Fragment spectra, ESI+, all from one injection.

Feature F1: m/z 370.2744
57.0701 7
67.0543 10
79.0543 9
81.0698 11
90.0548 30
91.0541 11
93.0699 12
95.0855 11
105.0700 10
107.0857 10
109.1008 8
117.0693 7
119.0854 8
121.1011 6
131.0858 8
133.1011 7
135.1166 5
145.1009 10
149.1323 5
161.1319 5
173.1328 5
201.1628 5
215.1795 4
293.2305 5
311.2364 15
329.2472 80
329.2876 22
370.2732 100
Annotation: Composition C24H36NO2+; not identified further. Another ion of the same compound would help confirm this. Elutes at 507 s.
Peak formulas, by exact mass: 57.0701 = C4H9+ | 67.0543 = C5H7+ | 79.0543 = C6H7+ | 81.0698 = C6H9+ | 90.0548 = C3H8NO2+ | 91.0541 = C7H7+ | 93.0699 = C7H9+ | 95.0855 = C7H11+ | 105.0700 = C8H9+ | 107.0857 = C8H11+ | 109.1008 = C8H13+ | 117.0693 = C9H9+ | 119.0854 = C9H11+ | 121.1011 = C9H13+ | 131.0858 = C10H11+ | 133.1011 = C10H13+ | 135.1166 = C10H15+ | 145.1009 = C11H13+ | 149.1323 = C11H17+ | 161.1319 = C12H17+ | 173.1328 = C13H17+ | 201.1628 = C15H21+ | 215.1795 = C16H23+ | 311.2364 = C22H31O+ (C2H5NO lost) | 329.2472 = C22H33O2+ (C2H3N lost) | 370.2732 = C24H36NO2+ precursor

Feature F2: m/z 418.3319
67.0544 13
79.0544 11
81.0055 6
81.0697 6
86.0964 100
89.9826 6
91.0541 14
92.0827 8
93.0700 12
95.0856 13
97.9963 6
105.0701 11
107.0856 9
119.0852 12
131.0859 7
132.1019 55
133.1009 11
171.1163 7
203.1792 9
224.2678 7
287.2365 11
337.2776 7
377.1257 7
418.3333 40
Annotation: Ion C26H44NO3+, likely [M+H]+ of C26H43NO3; structure open. Likely class: Carboxylic acids and derivatives. Elutes at 515 s.
Peak formulas, by exact mass: 67.0544 = C5H7+ | 79.0544 = C6H7+ | 81.0697 = C6H9+ | 86.0964 = C5H12N+ | 91.0541 = C7H7+ | 93.0700 = C7H9+ | 95.0856 = C7H11+ | 105.0701 = C8H9+ | 107.0856 = C8H11+ | 119.0852 = C9H11+ | 131.0859 = C10H11+ | 132.1019 = C6H14NO2+ | 133.1009 = C10H13+ | 171.1163 = C13H15+ | 203.1792 = C15H23+ | 287.2365 = C20H31O+ | 418.3333 = C26H44NO3+ precursor

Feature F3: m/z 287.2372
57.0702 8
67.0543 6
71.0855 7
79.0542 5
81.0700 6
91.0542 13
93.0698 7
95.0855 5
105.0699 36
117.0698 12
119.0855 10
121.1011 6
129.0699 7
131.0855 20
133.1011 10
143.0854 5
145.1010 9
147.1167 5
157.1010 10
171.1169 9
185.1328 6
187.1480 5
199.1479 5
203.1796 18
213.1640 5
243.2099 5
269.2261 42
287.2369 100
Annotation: Composition C20H31O+; not identified further. Elutes at 512 s.
Peak formulas, by exact mass: 57.0702 = C4H9+ | 67.0543 = C5H7+ | 71.0855 = C5H11+ | 79.0542 = C6H7+ | 81.0700 = C6H9+ | 91.0542 = C7H7+ | 93.0698 = C7H9+ | 95.0855 = C7H11+ | 105.0699 = C8H9+ | 117.0698 = C9H9+ | 119.0855 = C9H11+ | 121.1011 = C9H13+ | 129.0699 = C10H9+ | 131.0855 = C10H11+ | 133.1011 = C10H13+ | 143.0854 = C11H11+ | 145.1010 = C11H13+ | 147.1167 = C11H15+ | 157.1010 = C12H13+ | 171.1169 = C13H15+ | 185.1328 = C14H17+ | 187.1480 = C14H19+ | 199.1479 = C15H19+ (C5H12O lost) | 203.1796 = C15H23+ (C5H8O lost) | 213.1640 = C16H21+ (C4H10O lost) | 243.2099 = C18H27+ (C2H4O lost) | 269.2261 = C20H29+ (H2O lost) | 287.2369 = C20H31O+ precursor

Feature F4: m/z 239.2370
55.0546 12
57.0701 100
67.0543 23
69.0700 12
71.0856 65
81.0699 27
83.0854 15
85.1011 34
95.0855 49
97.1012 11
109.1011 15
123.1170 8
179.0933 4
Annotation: Composition C16H31O+; not identified further. Likely class: Fatty Acyls. Elutes at 537 s.
Peak formulas, by exact mass: 55.0546 = C4H7+ | 57.0701 = C4H9+ | 67.0543 = C5H7+ | 69.0700 = C5H9+ | 71.0856 = C5H11+ | 81.0699 = C6H9+ | 83.0854 = C6H11+ | 85.1011 = C6H13+ | 95.0855 = C7H11+ | 97.1012 = C7H13+ | 109.1011 = C8H13+ | 123.1170 = C9H15+

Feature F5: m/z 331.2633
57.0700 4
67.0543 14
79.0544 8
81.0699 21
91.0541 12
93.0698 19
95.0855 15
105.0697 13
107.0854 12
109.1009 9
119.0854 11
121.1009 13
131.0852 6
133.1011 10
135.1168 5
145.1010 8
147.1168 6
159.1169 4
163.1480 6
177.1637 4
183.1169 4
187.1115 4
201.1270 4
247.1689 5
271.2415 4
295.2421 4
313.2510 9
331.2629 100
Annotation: Composition C22H35O2+; not identified further. Likely class: Fatty Acyls. Elutes at 525 s.
Peak formulas, by exact mass: 57.0700 = C4H9+ | 67.0543 = C5H7+ | 79.0544 = C6H7+ | 81.0699 = C6H9+ | 91.0541 = C7H7+ | 93.0698 = C7H9+ | 95.0855 = C7H11+ | 105.0697 = C8H9+ | 107.0854 = C8H11+ | 109.1009 = C8H13+ | 119.0854 = C9H11+ | 121.1009 = C9H13+ | 131.0852 = C10H11+ | 133.1011 = C10H13+ | 135.1168 = C10H15+ | 145.1010 = C11H13+ | 147.1168 = C11H15+ | 159.1169 = C12H15+ | 163.1480 = C12H19+ | 177.1637 = C13H21+ | 187.1115 = C13H15O+ | 201.1270 = C14H17O+ | 247.1689 = C16H23O2+ (C6H12 lost) | 271.2415 = C20H31+ (C2H4O2 lost) | 295.2421 = C22H31+ (2 H2O lost) | 331.2629 = C22H35O2+ precursor

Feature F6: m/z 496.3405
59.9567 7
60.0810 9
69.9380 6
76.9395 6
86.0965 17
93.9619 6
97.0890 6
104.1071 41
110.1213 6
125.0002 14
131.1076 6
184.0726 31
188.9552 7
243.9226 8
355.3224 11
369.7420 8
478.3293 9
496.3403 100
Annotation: Composition C24H51NO7P+; not identified further. Likely class: Glycerophospholipids. Elutes at 509 s.
Peak formulas, by exact mass: 60.0810 = C3H10N+ | 86.0965 = C5H12N+ | 104.1071 = C5H14NO+ | 125.0002 = C2H6O4P+ | 131.1076 = C7H15O2+ | 184.0726 = C5H15NO4P+ | 478.3293 = C24H49NO6P+ (H2O lost) | 496.3403 = C24H51NO7P+ precursor

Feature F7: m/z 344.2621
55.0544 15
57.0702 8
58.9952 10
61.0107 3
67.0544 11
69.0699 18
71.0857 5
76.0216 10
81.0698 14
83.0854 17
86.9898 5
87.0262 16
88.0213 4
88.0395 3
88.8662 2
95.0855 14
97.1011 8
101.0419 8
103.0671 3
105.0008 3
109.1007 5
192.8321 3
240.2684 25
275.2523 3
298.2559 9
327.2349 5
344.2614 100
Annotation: Ion C19H38NO2S+, likely [M+H]+ of C19H37NO2S; structure open. Likely class: Carboxylic acids and derivatives. Elutes at 519 s.
Candidates for C19H37NO2S [M+H]+, with the chance of each: CCCCCCCCCCCCCCCC1NC(C(=O)O)CS1 (in silico) (0.21) | something else (0.79)
Peak formulas, by exact mass: 55.0544 = C4H7+ | 57.0702 = C4H9+ | 58.9952 = C2H3S+ | 61.0107 = C2H5S+ | 67.0544 = C5H7+ | 69.0699 = C5H9+ | 71.0857 = C5H11+ | 76.0216 = C2H6NS+ | 81.0698 = C6H9+ | 83.0854 = C6H11+ | 86.9898 = C3H3OS+ | 87.0262 = C4H7S+ | 88.0213 = C3H6NS+ | 88.0395 = C3H6NO2+ | 95.0855 = C7H11+ | 97.1011 = C7H13+ | 101.0419 = C5H9S+ | 105.0008 = C3H5O2S+ | 109.1007 = C8H13+ | 240.2684 = C16H34N+ | 298.2559 = C18H36NS+ (CH2O2 lost) | 327.2349 = C19H35O2S+ (NH3 lost) | 344.2614 = C19H38NO2S+ precursor

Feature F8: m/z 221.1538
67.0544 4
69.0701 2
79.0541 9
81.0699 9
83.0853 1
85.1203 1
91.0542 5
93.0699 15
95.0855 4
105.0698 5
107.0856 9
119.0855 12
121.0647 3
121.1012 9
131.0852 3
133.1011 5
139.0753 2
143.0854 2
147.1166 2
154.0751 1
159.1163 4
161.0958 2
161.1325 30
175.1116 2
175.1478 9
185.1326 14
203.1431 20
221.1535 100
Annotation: Composition C14H21O2+; not identified further. Elutes at 513 s.
Peak formulas, by exact mass: 67.0544 = C5H7+ | 69.0701 = C5H9+ | 79.0541 = C6H7+ | 81.0699 = C6H9+ | 83.0853 = C6H11+ | 91.0542 = C7H7+ | 93.0699 = C7H9+ | 95.0855 = C7H11+ | 105.0698 = C8H9+ | 107.0856 = C8H11+ | 119.0855 = C9H11+ | 121.0647 = C8H9O+ | 121.1012 = C9H13+ | 131.0852 = C10H11+ (C4H10O2 lost) | 133.1011 = C10H13+ (C4H8O2 lost) | 139.0753 = C8H11O2+ (C6H10 lost) | 143.0854 = C11H11+ (C3H10O2 lost) | 147.1166 = C11H15+ (C3H6O2 lost) | 159.1163 = C12H15+ (C2H6O2 lost) | 161.0958 = C11H13O+ (C3H8O lost) | 161.1325 = C12H17+ (C2H4O2 lost) | 175.1116 = C12H15O+ (C2H6O lost) | 175.1478 = C13H19+ (CH2O2 lost) | 185.1326 = C14H17+ (2 H2O lost) | 203.1431 = C14H19O+ (H2O lost) | 221.1535 = C14H21O2+ precursor

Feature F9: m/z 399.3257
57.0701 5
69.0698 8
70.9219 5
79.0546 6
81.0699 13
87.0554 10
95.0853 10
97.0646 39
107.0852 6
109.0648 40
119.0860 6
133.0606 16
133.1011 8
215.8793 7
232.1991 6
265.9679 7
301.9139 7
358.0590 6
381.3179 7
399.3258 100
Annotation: Composition C27H43O2+; not identified further. Likely class: Steroids and steroid derivatives. Elutes at 508 s.
Candidates for C27H42O2 [M+H]+, with the chance of each: C=CC(C)(C)C(O)C(C)C1CCC2C3CCC4=CC(=O)CCC4(C)C3CCC12C (0.08) | CC(C)=CCC(O)C(C)C1CCC2C3CCC4=CC(=O)CCC4(C)C3CCC12C (0.07) | CC(C)C(O)C=CC(C)C1CCC2C3CCC4=CC(=O)CCC4(C)C3CCC12C (0.07) | CC(C1CCC(C)(C)O1)C1CCC2C3CCC4=CC(=O)CCC4(C)C3CCC12C (0.05) | C=CC(C)CC(O)C(C)C1CCC2C3CCC4=CC(=O)CCC4(C)C3CCC12C (0.05) | something else (0.68)
Peak formulas, by exact mass: 57.0701 = C4H9+ | 69.0698 = C5H9+ | 79.0546 = C6H7+ | 81.0699 = C6H9+ | 95.0853 = C7H11+ | 97.0646 = C6H9O+ | 107.0852 = C8H11+ | 109.0648 = C7H9O+ | 119.0860 = C9H11+ | 133.1011 = C10H13+ | 399.3258 = C27H43O2+ precursor

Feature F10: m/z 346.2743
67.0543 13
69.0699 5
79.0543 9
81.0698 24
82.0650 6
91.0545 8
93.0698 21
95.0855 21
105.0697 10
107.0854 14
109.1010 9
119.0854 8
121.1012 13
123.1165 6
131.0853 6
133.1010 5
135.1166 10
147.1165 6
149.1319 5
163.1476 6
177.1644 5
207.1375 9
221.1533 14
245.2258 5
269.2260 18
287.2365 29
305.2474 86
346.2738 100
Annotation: Composition C22H36NO2+; not identified further. Elutes at 512 s.
Peak formulas, by exact mass: 67.0543 = C5H7+ | 69.0699 = C5H9+ | 79.0543 = C6H7+ | 81.0698 = C6H9+ | 82.0650 = C5H8N+ | 91.0545 = C7H7+ | 93.0698 = C7H9+ | 95.0855 = C7H11+ | 105.0697 = C8H9+ | 107.0854 = C8H11+ | 109.1010 = C8H13+ | 119.0854 = C9H11+ | 121.1012 = C9H13+ | 123.1165 = C9H15+ | 131.0853 = C10H11+ | 133.1010 = C10H13+ | 135.1166 = C10H15+ | 147.1165 = C11H15+ | 149.1319 = C11H17+ | 163.1476 = C12H19+ | 177.1644 = C13H21+ | 207.1375 = C13H19O2+ | 221.1533 = C14H21O2+ | 245.2258 = C18H29+ | 269.2260 = C20H29+ (C2H7NO2 lost) | 287.2365 = C20H31O+ (C2H5NO lost) | 305.2474 = C20H33O2+ (C2H3N lost) | 346.2738 = C22H36NO2+ precursor

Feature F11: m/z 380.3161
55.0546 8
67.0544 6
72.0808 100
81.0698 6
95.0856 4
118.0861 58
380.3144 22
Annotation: Ion C23H42NO3+, likely [M+H]+ of C23H41NO3; structure open. Likely class: Carboxylic acids and derivatives. Elutes at 507 s.
Peak formulas, by exact mass: 55.0546 = C4H7+ | 67.0544 = C5H7+ | 72.0808 = C4H10N+ | 81.0698 = C6H9+ | 95.0856 = C7H11+ | 118.0861 = C5H12NO2+ | 380.3144 = C23H42NO3+ precursor

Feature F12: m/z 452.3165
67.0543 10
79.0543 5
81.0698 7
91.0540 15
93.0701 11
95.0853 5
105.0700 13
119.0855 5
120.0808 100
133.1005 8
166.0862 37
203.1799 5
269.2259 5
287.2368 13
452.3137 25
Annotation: Ion C29H42NO3+, likely [M+H]+ of C29H41NO3; structure open. Likely class: Carboxylic acids and derivatives. Elutes at 514 s.
Peak formulas, by exact mass: 67.0543 = C5H7+ | 79.0543 = C6H7+ | 81.0698 = C6H9+ | 91.0540 = C7H7+ | 93.0701 = C7H9+ | 95.0853 = C7H11+ | 105.0700 = C8H9+ | 119.0855 = C9H11+ | 120.0808 = C8H10N+ | 133.1005 = C10H13+ | 166.0862 = C9H12NO2+ | 203.1799 = C15H23+ | 269.2259 = C20H29+ | 287.2368 = C20H31O+ | 452.3137 = C29H42NO3+ precursor

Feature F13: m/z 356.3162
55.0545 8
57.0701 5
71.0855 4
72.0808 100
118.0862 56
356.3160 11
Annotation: Ion C21H42NO3+, likely [M+H]+ of C21H41NO3; structure open. Likely class: Carboxylic acids and derivatives. Elutes at 523 s.
Candidates for C21H41NO3 [M+H]+, with the chance of each: N-Palmitoyl valine, CCCCCCCCCCCCCCCC(=O)NC(C(=O)O)C(C)C (0.30) | 2-(hexadecanoylamino)pentanoic acid, CCCCCCCCCCCCCCCC(=O)NC(CCC)C(=O)O (0.04) | something else (0.66)
Peak formulas, by exact mass: 55.0545 = C4H7+ | 57.0701 = C4H9+ | 71.0855 = C5H11+ | 72.0808 = C4H10N+ | 118.0862 = C5H12NO2+ | 356.3160 = C21H42NO3+ precursor

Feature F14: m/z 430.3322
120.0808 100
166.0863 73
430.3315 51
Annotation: Ion C27H44NO3+, likely [M+H]+ of C27H43NO3; structure open. Likely class: Carboxylic acids and derivatives. Elutes at 535 s.
Peak formulas, by exact mass: 120.0808 = C8H10N+ | 166.0863 = C9H12NO2+ | 430.3315 = C27H44NO3+ precursor

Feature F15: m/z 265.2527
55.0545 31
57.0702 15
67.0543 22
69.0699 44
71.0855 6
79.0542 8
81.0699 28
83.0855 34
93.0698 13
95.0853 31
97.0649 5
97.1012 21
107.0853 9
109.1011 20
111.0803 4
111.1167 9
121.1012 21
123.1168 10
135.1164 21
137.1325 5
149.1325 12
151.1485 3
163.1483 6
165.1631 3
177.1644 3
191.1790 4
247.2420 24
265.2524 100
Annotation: Composition C18H33O+; not identified further. Likely class: Fatty Acyls. Elutes at 540 s.
Peak formulas, by exact mass: 55.0545 = C4H7+ | 57.0702 = C4H9+ | 67.0543 = C5H7+ | 69.0699 = C5H9+ | 71.0855 = C5H11+ | 79.0542 = C6H7+ | 81.0699 = C6H9+ | 83.0855 = C6H11+ | 93.0698 = C7H9+ | 95.0853 = C7H11+ | 97.0649 = C6H9O+ | 97.1012 = C7H13+ | 107.0853 = C8H11+ | 109.1011 = C8H13+ | 111.0803 = C7H11O+ | 111.1167 = C8H15+ | 121.1012 = C9H13+ | 123.1168 = C9H15+ | 135.1164 = C10H15+ | 137.1325 = C10H17+ | 149.1325 = C11H17+ | 151.1485 = C11H19+ | 163.1483 = C12H19+ | 165.1631 = C12H21+ | 177.1644 = C13H21+ (C5H12O lost) | 191.1790 = C14H23+ (C4H10O lost) | 247.2420 = C18H31+ (H2O lost) | 265.2524 = C18H33O+ precursor

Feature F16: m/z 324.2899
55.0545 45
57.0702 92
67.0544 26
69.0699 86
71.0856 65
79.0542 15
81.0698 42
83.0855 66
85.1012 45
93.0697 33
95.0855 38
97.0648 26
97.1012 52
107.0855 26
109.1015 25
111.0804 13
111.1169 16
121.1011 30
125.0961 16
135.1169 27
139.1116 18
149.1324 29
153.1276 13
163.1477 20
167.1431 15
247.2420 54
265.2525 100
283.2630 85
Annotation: Composition C20H38NO2+; not identified further. Elutes at 541 s.
Peak formulas, by exact mass: 55.0545 = C4H7+ | 57.0702 = C4H9+ | 67.0544 = C5H7+ | 69.0699 = C5H9+ | 71.0856 = C5H11+ | 79.0542 = C6H7+ | 81.0698 = C6H9+ | 83.0855 = C6H11+ | 85.1012 = C6H13+ | 93.0697 = C7H9+ | 95.0855 = C7H11+ | 97.0648 = C6H9O+ | 97.1012 = C7H13+ | 107.0855 = C8H11+ | 109.1015 = C8H13+ | 111.0804 = C7H11O+ | 111.1169 = C8H15+ | 121.1011 = C9H13+ | 125.0961 = C8H13O+ | 135.1169 = C10H15+ | 139.1116 = C9H15O+ | 149.1324 = C11H17+ | 153.1276 = C10H17O+ | 163.1477 = C12H19+ | 167.1431 = C11H19O+ | 247.2420 = C18H31+ (C2H7NO2 lost) | 265.2525 = C18H33O+ (C2H5NO lost) | 283.2630 = C18H35O2+ (C2H3N lost)

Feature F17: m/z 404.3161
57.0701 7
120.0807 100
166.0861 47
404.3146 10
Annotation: [M+H]+, C25H41NO3, CCCCCCCCCCCCCCCC(=O)NC(Cc1ccccc1)C(=O)O, Phe-C16:0 [level 2] Could also be FA 16:0 amide of phenylalanine. Elutes at 532 s.
Peak formulas, by exact mass: 57.0701 = C4H9+ | 120.0807 = C8H10N+ | 166.0861 = C9H12NO2+ | 404.3146 = C25H42NO3+ precursor

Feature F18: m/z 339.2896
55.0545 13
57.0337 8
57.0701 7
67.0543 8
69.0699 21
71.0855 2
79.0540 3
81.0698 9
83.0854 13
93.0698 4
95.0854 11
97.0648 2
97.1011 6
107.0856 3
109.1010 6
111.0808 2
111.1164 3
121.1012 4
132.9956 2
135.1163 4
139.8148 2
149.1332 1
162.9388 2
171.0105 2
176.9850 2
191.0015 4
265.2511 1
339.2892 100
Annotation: Composition C21H39O3+; not identified further. Likely class: Glycerolipids. Elutes at 521 s.
Peak formulas, by exact mass: 55.0545 = C4H7+ | 57.0337 = C3H5O+ | 57.0701 = C4H9+ | 67.0543 = C5H7+ | 69.0699 = C5H9+ | 71.0855 = C5H11+ | 79.0540 = C6H7+ | 81.0698 = C6H9+ | 83.0854 = C6H11+ | 93.0698 = C7H9+ | 95.0854 = C7H11+ | 97.0648 = C6H9O+ | 97.1011 = C7H13+ | 107.0856 = C8H11+ | 109.1010 = C8H13+ | 111.0808 = C7H11O+ | 111.1164 = C8H15+ | 121.1012 = C9H13+ | 135.1163 = C10H15+ | 149.1332 = C11H17+ | 339.2892 = C21H39O3+ precursor

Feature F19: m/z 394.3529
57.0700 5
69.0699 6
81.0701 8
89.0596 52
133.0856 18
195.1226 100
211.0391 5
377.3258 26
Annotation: Ion C21H48NO5+, likely [M+NH4]+ of C21H44O5; structure open. Likely class: Organooxygen compounds. Elutes at 508 s.
Candidates for C21H44O5 [M+NH4]+, with the chance of each: 2-[2-[2-(2-tridecoxyethoxy)ethoxy]ethoxy]ethanol, CCCCCCCCCCCCCOCCOCCOCCOCCO (0.30) | 2-[2-[2-[2-(11-methyldodecoxy)ethoxy]ethoxy]ethoxy]ethanol, CC(C)CCCCCCCCCCOCCOCCOCCOCCO (0.05) | something else (0.65)
Peak formulas, by exact mass: 57.0700 = C4H9+ | 69.0699 = C5H9+ | 81.0701 = C6H9+ | 195.1226 = C8H19O5+ | 377.3258 = C21H45O5+ (NH3 lost)

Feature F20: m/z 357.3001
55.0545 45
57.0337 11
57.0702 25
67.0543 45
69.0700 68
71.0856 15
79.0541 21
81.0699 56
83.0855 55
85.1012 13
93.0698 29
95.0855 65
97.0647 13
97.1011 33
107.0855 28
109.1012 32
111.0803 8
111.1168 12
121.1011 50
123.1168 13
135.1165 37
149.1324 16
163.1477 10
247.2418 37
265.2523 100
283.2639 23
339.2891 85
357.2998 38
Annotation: [M+H]+ of MG 18:1, C21H40O4. Elutes at 521 s.
Peak formulas, by exact mass: 55.0545 = C4H7+ | 57.0337 = C3H5O+ | 57.0702 = C4H9+ | 67.0543 = C5H7+ | 69.0700 = C5H9+ | 71.0856 = C5H11+ | 79.0541 = C6H7+ | 81.0699 = C6H9+ | 83.0855 = C6H11+ | 85.1012 = C6H13+ | 93.0698 = C7H9+ | 95.0855 = C7H11+ | 97.0647 = C6H9O+ | 97.1011 = C7H13+ | 107.0855 = C8H11+ | 109.1012 = C8H13+ | 111.0803 = C7H11O+ | 111.1168 = C8H15+ | 121.1011 = C9H13+ | 123.1168 = C9H15+ | 135.1165 = C10H15+ | 149.1324 = C11H17+ | 163.1477 = C12H19+ | 247.2418 = C18H31+ | 265.2523 = C18H33O+ (C3H8O3 lost) | 283.2639 = C18H35O2+ (C3H6O2 lost) | 339.2891 = C21H39O3+ (H2O lost) | 357.2998 = C21H41O4+ precursor

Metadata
Source: Mus musculus
Mass spectrometer: Q Exactive
Dataset: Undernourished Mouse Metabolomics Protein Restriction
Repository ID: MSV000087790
